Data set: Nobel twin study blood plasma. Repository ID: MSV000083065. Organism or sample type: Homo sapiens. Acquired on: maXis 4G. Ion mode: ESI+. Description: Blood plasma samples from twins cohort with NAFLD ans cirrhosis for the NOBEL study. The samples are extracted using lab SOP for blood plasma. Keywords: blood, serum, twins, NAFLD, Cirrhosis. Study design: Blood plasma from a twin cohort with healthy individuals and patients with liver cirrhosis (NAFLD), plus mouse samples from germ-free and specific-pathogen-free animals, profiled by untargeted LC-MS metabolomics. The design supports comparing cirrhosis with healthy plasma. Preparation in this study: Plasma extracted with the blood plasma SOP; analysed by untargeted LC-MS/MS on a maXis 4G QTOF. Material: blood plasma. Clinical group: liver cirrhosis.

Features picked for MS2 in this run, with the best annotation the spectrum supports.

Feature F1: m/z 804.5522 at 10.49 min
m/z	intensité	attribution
86.096	42	C5H12N+
119.085	14
124.999	77	C2H6O4P+
126.003	11
133.099	11
146.981	100
164.993	21
166.066	13
184.073	999	C5H15NO4P+
185.075	46
441.240	12
489.241	18
526.325	11
599.511	22
621.418	13
621.482	64	C34H70O7P+
622.492	13
745.472	22
800.673	13
801.682	28
802.688	18
804.551	166	C46H79NO8P+ precursor
What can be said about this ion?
[M+H]+ of PC 38:7, C46H78NO8P. Confidence 0.93.

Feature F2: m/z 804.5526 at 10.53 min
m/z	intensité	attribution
86.096	42	C5H12N+
105.067	11
124.999	65	C2H6O4P+
146.983	108	C4H4O4P+
184.073	999	C5H15NO4P+
185.076	30
186.079	18
313.274	20
599.510	29
621.486	80	C41H65O4+
622.493	33
623.517	10
745.464	15
746.505	12
782.560	35
801.552	11
801.686	46
804.556	211	C46H79NO8P+ precursor
Annotation?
[M+H]+ of PC 38:7, C46H78NO8P. Confidence 0.93.

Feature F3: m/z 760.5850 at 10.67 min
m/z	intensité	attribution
86.095	17
124.999	55	C2H6O4P+
184.073	999	C5H15NO4P+
185.077	59
758.571	34
760.586	504	C42H83NO8P+ precursor
Which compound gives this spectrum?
[M+H]+ of PC 34:1, C42H82NO8P (rule-based lipid annotation).

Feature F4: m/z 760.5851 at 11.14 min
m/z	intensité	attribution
86.096	25
124.998	56	C2H6O4P+
184.073	999	C5H15NO4P+
185.075	72
758.571	175
760.586	305	C42H83NO8P+ precursor
Annotation?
PC 34:1, C42H82NO8P, [M+H]+; phosphatidylcholine by its class-specific fragments.

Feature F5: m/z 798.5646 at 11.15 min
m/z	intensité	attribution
86.094	16
124.999	56	C2H6O4P+
166.065	12
184.073	999	C5H15NO4P+
185.076	61
613.479	20
780.555	292
781.561	122	C44H80NO8P+•
782.560	49
783.570	13
796.551	29
796.622	24
798.566	32	C44H81NO9P+ precursor
Annotation?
[M+H]+ of PC 36:4;O, C44H80NO9P. Confidence 0.94.

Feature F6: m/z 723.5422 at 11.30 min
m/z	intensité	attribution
86.090	40
87.046	29
119.084	26
124.997	93	C4HN2O3+
126.102	26
143.006	31
146.982	222
155.010	23
166.945	26
184.073	583
185.080	23
186.077	27
234.046	28
260.166	30
266.934	24
272.087	28
310.304	35
314.152	39
323.126	39
359.262	25
414.234	23
506.320	23
518.494	44
519.402	31
540.475	714
541.479	139
542.484	54
559.232	27
584.503	30
661.565	23
664.471	224
665.478	86
685.439	27
720.589	105
721.596	58
723.538	999	C39H77N2NaO6P+ precursor
What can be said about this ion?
Ion C39H77N2NaO6P+, likely [M+Na]+ of C39H77N2O6P; structure open. Confidence 0.91.

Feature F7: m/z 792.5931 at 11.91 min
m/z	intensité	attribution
86.096	23
104.104	11
124.999	62	C2H6O4P+
146.978	11
184.073	999	C5H15NO4P+
185.076	117
186.077	60
187.082	11
788.606	185
789.614	119
789.678	21
790.558	12
790.614	11
792.593	79	C46H83NO7P+ precursor
What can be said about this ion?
Level 3: PC O-38:6 | C46H82NO7P | [M+H]+.

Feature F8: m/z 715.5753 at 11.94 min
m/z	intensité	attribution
86.093	13
125.000	103	C2H6O4P+
156.978	13
173.094	17
179.071	19
184.073	999	C5H15NO4P+
185.073	34
186.078	15
193.086	14
199.005	13
233.015	15
239.099	17
255.108	12
257.133	14
321.246	13
324.212	12
347.234	12
353.175	27
423.133	14
547.421	13
571.522	15
575.475	14
577.452	15
601.461	19
606.399	20
634.278	18
651.332	19
653.536	12
675.456	12
675.730	15
691.294	15
692.287	13
700.449	16
712.167	17
712.537	15
715.584	117
Which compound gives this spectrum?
Lipid: SM 35:2;O2 (C40H79N2O6P, [M+H]+).

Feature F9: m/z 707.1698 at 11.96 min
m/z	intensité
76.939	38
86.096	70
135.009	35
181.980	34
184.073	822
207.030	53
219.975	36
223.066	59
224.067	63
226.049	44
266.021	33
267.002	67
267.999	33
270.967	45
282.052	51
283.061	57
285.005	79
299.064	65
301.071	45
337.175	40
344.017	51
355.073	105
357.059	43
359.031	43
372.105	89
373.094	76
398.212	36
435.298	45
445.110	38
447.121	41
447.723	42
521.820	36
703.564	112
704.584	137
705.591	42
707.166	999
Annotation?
Unknown.

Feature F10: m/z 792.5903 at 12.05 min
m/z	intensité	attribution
86.096	43	C5H12N+
124.999	61	C2H6O4P+
166.061	15
184.073	999	C5H15NO4P+
185.076	144
186.079	34
788.611	107
789.612	56
790.617	14
790.658	10
792.593	130	C46H83NO7P+ precursor
What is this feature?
Lipid: PC O-38:6 (C46H82NO7P, [M+H]+).

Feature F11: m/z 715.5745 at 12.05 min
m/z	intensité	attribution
86.095	19
118.087	24
124.998	81	C4HN2O3+
147.092	17
163.824	32
166.062	26
169.854	29
179.032	25
184.074	999
185.075	95
188.112	20
201.121	19
216.996	19
263.235	22
264.266	42
267.298	19
271.085	17
304.239	20
351.023	18
380.760	23
497.297	19
503.418	20
506.571	19
509.279	19
525.405	20
536.503	28
537.631	21
579.440	27
631.734	22
661.464	22
670.726	20
698.548	26
699.577	29
712.265	19
713.591	23
715.571	194	C40H80N2O6P+ precursor
Best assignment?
sphingomyelin; SM 35:2;O2; C40H79N2O6P; [M+H]+.

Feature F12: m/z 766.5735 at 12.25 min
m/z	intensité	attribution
86.095	16
101.072	19
109.076	14
124.999	87	C2H6O4P+
126.002	15
133.097	13
146.982	22
166.062	25
184.073	999	C5H15NO4P+
184.109	19
185.076	45
186.077	25
197.013	12
507.401	11
623.509	32
627.536	16
653.633	11
731.616	13
747.317	12
762.554	14
762.626	24
763.588	33
764.606	11
766.573	265	C44H81NO7P+ precursor
Best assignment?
The ion is C44H81NO7P+. Confidence 1.00.
